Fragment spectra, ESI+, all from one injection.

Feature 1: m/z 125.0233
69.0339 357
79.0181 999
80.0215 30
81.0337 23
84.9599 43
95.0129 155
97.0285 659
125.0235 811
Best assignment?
The ion is C6H5O3+. Estimated probability 1.00. Retention time: 0.5 min.
Peak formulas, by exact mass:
- 125.0235: precursor
- 97.0285: C5H5O2+
- 95.0129: C5H3O2+
- 79.0181: C5H3O+
- 69.0339: C4H5O+

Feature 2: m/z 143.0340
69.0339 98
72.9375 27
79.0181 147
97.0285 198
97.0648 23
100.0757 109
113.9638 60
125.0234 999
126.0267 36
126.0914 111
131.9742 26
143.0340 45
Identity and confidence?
Ion C6H7O4+, likely [M+H]+ of C6H6O4; structure open. Estimated probability 0.92. Retention time: 0.6 min.
Peak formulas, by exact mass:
- 143.0340: precursor
- 125.0234: C6H5O3+
- 97.0285: C5H5O2+
- 79.0181: C5H3O+
- 69.0339: C4H5O+
Structure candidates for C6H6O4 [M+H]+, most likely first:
- 17% 5-hydroxymethyl-2-furancarboxylic acid, O=C(O)c1ccc(CO)o1
- 9% cis,cis-muconic acid, O=C(O)C=CC=CC(=O)O
- 74% other

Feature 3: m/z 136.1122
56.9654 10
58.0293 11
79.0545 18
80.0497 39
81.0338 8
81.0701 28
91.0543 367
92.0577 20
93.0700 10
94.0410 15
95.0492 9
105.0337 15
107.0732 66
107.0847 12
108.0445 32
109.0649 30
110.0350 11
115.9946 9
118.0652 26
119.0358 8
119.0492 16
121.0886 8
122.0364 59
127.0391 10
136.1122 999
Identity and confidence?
The ion is C9H14N+. Estimated probability 1.00. Retention time: 0.6 min.
Peak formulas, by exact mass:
- 136.1122: precursor
- 107.0732: C7H9N+•
- 91.0543: C7H7+
- 81.0701: C6H9+
- 80.0497: C5H6N+
- 79.0545: C6H7+

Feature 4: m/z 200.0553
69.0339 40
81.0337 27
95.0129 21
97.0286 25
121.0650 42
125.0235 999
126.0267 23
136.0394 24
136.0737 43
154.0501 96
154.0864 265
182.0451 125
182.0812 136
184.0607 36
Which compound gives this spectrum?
Ion C8H10NO5+, likely [M+H]+ of C8H9NO5; structure open. Likely class: Carboxylic acids and derivatives. Estimated probability 0.96. Retention time: 0.6 min.
Peak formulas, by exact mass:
- 182.0451: C8H8NO4+
- 154.0501: C7H8NO3+
- 125.0235: C6H5O3+
- 69.0339: C4H5O+
Structure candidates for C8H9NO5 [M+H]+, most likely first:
- 28% 5-(Hydroxymethyl-2-furoyl)glycine, O=C(O)CNC(=O)c1ccc(CO)o1
- 72% other

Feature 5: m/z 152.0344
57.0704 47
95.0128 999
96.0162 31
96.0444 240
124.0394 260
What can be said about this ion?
The ion is C7H6NO3+. Estimated probability 1.00. Retention time: 0.7 min.
Peak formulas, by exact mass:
- 124.0394: C6H6NO2+
- 96.0444: C5H6NO+
- 95.0128: C5H3O2+

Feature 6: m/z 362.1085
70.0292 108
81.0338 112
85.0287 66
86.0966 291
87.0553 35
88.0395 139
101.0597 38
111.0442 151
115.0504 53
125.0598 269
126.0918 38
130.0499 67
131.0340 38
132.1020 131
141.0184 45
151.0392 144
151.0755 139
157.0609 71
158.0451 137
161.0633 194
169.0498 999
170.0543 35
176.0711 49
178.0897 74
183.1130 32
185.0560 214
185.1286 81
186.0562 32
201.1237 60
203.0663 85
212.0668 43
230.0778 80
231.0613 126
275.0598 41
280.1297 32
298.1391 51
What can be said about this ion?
The ion is C14H20NO10+. Estimated probability 0.99. Retention time: 0.7 min.
Peak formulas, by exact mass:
- 176.0711: C10H10NO2+
- 169.0498: C8H9O4+
- 158.0451: C6H8NO4+
- 151.0755: C9H11O2+
- 151.0392: C8H7O3+
- 141.0184: C6H5O4+
- 125.0598: C7H9O2+
- 111.0442: C6H7O2+
- 85.0287: C4H5O2+
- 81.0338: C5H5O+

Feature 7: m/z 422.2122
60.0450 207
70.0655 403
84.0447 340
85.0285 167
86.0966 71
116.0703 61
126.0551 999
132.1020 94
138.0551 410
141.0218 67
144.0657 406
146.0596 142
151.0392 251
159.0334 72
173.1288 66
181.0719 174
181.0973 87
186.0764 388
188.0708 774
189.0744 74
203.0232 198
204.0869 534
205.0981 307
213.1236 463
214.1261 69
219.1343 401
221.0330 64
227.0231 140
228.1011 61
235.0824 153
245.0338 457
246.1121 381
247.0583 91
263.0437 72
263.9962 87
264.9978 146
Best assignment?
Ion C17H32N3O9+, likely [M+H]+ of C17H31N3O9; structure open. Estimated probability 0.94. Retention time: 1.0 min.
Peak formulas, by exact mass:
- 246.1121: C14H16NO3+
- 235.0824: C9H15O7+
- 228.1011: C14H14NO2+
- 219.1343: C9H19N2O4+
- 213.1236: C10H17N2O3+
- 205.0981: C11H13N2O2+
- 204.0869: C8H14NO5+
- 188.0708: C11H10NO2+
- 186.0764: C8H12NO4+
- 181.0973: C9H13N2O2+
- 181.0719: C6H13O6+
- 173.1288: C8H17N2O2+
- 151.0392: C8H7O3+
- 146.0596: C9H8NO+
- 144.0657: C6H10NO3+
- 138.0551: C7H8NO2+
- 132.1020: C6H14NO2+
- 126.0551: C6H8NO2+
- 116.0703: C5H10NO2+
- 86.0966: C5H12N+
- 85.0285: C4H5O2+
- 84.0447: C4H6NO+
- 70.0655: C4H8N+
- 60.0450: C2H6NO+
Structure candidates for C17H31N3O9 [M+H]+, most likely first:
- 6% CC(=O)NC1C(OCC(N)C(=O)NC(CC(C)C)C(=O)O)OC(CO)C(O)C1O (in silico)
- 4% CCC(C)C(NC(=O)C(N)COC1OC(CO)C(O)C(O)C1NC(C)=O)C(=O)O (in silico)
- 90% other

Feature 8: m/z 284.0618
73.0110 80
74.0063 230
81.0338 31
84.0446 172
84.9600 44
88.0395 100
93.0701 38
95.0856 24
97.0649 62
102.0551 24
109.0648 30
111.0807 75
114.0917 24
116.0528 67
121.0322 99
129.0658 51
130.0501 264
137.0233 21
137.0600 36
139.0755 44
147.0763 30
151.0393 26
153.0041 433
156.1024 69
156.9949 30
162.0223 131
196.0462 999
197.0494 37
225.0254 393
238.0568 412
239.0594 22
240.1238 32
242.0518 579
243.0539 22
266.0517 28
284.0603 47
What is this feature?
Ion C9H18NO5S2+, likely [M+H]+ of C9H17NO5S2; structure open. Estimated probability 0.99. Retention time: 1.1 min.
Peak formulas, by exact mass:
- 284.0603: precursor
- 242.0518: C7H16NO4S2+
- 238.0568: C8H16NO3S2+
- 225.0254: C7H13O4S2+
- 196.0462: C6H14NO2S2+
- 162.0223: C5H8NO3S+
- 156.1024: C8H14NO2+
- 153.0041: C4H9O2S2+
- 139.0755: C8H11O2+
- 130.0501: C5H8NO3+
- 121.0322: C4H9O2S+
- 116.0528: C5H10NS+
- 111.0807: C7H11O+
- 97.0649: C6H9O+
- 88.0395: C3H6NO2+
- 84.0446: C4H6NO+
- 74.0063: C2H4NS+
- 73.0110: C3H5S+
Structure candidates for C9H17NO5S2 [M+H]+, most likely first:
- 13% CC(=O)NC(CSCCCS(C)(=O)=O)C(=O)O (in silico)
- 6% 2-acetamido-3-(2-ethylsulfonylethylsulfanyl)propanoic acid, CCS(=O)(=O)CCSCC(NC(C)=O)C(=O)O
- 81% other

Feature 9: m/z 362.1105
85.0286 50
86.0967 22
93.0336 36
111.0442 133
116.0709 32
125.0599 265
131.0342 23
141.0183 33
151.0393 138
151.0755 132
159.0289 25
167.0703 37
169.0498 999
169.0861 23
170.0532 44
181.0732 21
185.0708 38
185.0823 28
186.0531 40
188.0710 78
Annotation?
Ion C14H20NO10+, likely [M+NH4]+ of C14H16O10; structure open. Estimated probability 0.97. Retention time: 1.1 min.
Peak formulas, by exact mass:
- 188.0710: C11H10NO2+
- 169.0498: C8H9O4+
- 151.0755: C9H11O2+
- 151.0393: C8H7O3+
- 125.0599: C7H9O2+
- 111.0442: C6H7O2+
- 85.0286: C4H5O2+
Structure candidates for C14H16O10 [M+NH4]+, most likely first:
- 9% Vanillic acid 4-O-glucuronide, COc1cc(C(=O)O)ccc1OC1OC(C(=O)O)C(O)C(O)C1O
- 8% Vanillic acid glucuronide, COc1cc(C(=O)OC2OC(C(=O)O)C(O)C(O)C2O)ccc1O
- 3% Isovanillic acid glucuronide, COc1ccc(C(=O)OC2OC(C(=O)O)C(O)C(O)C2O)cc1O
- 80% other

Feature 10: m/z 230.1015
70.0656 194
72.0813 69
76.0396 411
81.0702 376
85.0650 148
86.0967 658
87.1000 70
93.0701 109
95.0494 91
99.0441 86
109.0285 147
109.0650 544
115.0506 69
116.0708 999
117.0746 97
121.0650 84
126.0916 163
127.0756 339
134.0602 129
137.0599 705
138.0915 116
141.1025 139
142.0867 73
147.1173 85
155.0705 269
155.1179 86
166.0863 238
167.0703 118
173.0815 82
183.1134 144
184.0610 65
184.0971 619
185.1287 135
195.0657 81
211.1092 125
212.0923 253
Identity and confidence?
Ion C10H16NO5+, likely [M+H]+ of C10H15NO5; structure open. Estimated probability 0.91. Retention time: 1.4 min.
Peak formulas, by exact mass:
- 212.0923: C10H14NO4+
- 195.0657: C10H11O4+
- 184.0971: C9H14NO3+
- 184.0610: C8H10NO4+
- 173.0815: C8H13O4+
- 167.0703: C9H11O3+
- 166.0863: C9H12NO2+
- 155.0705: C8H11O3+
- 142.0867: C7H12NO2+
- 138.0915: C8H12NO+
- 137.0599: C8H9O2+
- 134.0602: C8H8NO+
- 127.0756: C7H11O2+
- 126.0916: C7H12NO+
- 121.0650: C8H9O+
- 116.0708: C5H10NO2+
- 109.0650: C7H9O+
- 109.0285: C6H5O2+
- 99.0441: C5H7O2+
- 95.0494: C6H7O+
- 93.0701: C7H9+
- 86.0967: C5H12N+
- 85.0650: C5H9O+
- 81.0702: C6H9+
- 76.0396: C2H6NO2+
- 72.0813: C4H10N+
- 70.0656: C4H8N+

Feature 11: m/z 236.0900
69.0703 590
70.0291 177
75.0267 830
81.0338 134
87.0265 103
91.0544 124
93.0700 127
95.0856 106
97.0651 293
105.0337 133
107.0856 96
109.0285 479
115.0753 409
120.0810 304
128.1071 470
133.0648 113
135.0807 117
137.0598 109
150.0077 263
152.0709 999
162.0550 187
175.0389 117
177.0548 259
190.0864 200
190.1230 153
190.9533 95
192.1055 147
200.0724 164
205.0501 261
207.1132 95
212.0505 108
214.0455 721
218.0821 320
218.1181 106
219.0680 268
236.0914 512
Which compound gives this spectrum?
The ion is C12H14NO4+. Estimated probability 0.92. Retention time: 1.4 min.
Peak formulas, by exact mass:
- 236.0914: precursor
- 218.0821: C12H12NO3+
- 205.0501: C11H9O4+
- 190.0864: C11H12NO2+
- 177.0548: C10H9O3+
- 175.0389: C10H7O3+
- 162.0550: C9H8NO2+
- 152.0709: C8H10NO2+
- 137.0598: C8H9O2+
- 135.0807: C9H11O+
- 133.0648: C9H9O+
- 120.0810: C8H10N+
- 115.0753: C6H11O2+
- 109.0285: C6H5O2+
- 107.0856: C8H11+
- 105.0337: C7H5O+
- 97.0651: C6H9O+
- 95.0856: C7H11+
- 93.0700: C7H9+
- 91.0544: C7H7+
- 81.0338: C5H5O+
- 70.0291: C3H4NO+
- 69.0703: C5H9+

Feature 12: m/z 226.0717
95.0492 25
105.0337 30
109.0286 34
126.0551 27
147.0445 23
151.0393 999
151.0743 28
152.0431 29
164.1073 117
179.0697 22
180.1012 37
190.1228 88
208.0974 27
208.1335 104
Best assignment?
The ion is C10H12NO5+. Estimated probability 0.99. Retention time: 1.4 min.
Peak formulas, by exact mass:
- 151.0393: C8H7O3+

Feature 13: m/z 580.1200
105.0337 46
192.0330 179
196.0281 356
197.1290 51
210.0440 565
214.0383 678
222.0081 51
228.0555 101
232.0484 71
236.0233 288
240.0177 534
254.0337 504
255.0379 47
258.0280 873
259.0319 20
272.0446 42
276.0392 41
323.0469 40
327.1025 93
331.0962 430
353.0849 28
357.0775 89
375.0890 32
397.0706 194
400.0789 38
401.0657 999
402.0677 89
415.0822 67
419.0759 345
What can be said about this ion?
No confident match or formula. Retention time: 1.5 min.

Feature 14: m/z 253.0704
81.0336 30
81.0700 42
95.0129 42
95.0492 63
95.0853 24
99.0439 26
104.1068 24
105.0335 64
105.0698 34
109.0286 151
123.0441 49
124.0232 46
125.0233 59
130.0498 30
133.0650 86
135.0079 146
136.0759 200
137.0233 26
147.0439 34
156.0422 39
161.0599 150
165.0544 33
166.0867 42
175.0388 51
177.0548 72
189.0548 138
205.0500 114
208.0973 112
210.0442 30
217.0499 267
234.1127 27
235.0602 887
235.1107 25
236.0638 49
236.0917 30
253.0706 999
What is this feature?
The ion is C12H13O6+. Estimated probability 0.98. Retention time: 1.5 min.
Peak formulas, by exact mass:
- 253.0706: precursor
- 235.0602: C12H11O5+
- 217.0499: C12H9O4+
- 205.0500: C11H9O4+
- 189.0548: C11H9O3+
- 177.0548: C10H9O3+
- 175.0388: C10H7O3+
- 161.0599: C10H9O2+
- 133.0650: C9H9O+
- 125.0233: C6H5O3+
- 123.0441: C7H7O2+
- 109.0286: C6H5O2+
- 105.0335: C7H5O+
- 95.0492: C6H7O+
- 95.0129: C5H3O2+
- 81.0700: C6H9+

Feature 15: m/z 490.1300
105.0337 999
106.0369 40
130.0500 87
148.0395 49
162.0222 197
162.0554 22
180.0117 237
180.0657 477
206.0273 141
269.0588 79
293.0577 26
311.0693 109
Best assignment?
Unknown. Retention time: 1.6 min.

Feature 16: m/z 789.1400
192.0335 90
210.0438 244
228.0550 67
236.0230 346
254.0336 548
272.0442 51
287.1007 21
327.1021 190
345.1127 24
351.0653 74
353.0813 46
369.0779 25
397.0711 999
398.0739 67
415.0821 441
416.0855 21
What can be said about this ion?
No annotation. Retention time: 1.6 min.

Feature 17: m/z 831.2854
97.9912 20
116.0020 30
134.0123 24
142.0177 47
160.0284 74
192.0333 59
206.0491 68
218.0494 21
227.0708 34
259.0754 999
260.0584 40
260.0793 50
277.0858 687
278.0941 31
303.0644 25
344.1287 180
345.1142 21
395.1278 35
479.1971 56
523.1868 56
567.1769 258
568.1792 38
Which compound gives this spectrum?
No annotation. Retention time: 1.6 min.

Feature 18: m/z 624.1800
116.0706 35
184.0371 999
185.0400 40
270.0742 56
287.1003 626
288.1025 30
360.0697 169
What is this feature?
Unassigned. Retention time: 1.8 min.

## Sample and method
Organism or sample type: Homo sapiens
Acquired on: Q Exactive
Method: C18 positive ESI, Q Exactive
Material: urine
Extract: methanol
Clinical group: healthy
Study: Amerindians UrbanizationGradient
